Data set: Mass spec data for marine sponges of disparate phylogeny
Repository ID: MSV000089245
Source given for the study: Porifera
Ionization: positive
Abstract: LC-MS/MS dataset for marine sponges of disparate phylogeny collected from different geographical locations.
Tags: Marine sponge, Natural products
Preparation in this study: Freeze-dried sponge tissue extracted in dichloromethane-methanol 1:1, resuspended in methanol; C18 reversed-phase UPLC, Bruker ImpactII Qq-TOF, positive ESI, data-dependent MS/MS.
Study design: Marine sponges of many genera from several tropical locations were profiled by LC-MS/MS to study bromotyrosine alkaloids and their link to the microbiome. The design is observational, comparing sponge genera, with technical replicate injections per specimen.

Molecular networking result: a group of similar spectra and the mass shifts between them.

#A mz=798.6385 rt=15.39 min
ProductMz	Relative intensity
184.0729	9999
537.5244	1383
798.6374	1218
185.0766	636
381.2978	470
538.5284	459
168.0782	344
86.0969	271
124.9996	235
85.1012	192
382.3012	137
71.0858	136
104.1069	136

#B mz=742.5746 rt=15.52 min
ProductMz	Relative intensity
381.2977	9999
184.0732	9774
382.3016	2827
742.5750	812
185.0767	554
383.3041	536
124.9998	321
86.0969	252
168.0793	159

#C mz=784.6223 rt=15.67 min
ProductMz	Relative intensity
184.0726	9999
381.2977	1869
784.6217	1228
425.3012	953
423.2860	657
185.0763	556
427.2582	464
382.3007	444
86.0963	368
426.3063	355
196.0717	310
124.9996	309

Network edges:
A = C +CH2 (14.0162)
C = B +C3H6 (42.0477)

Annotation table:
A: Level 3: PC O-38:3 | C46H88NO7P | [M+H]+.
C: Tentative composition C45H87NO7P+.
B: Level 3: PC O-34:3 | C42H80NO7P | [M+H]+.
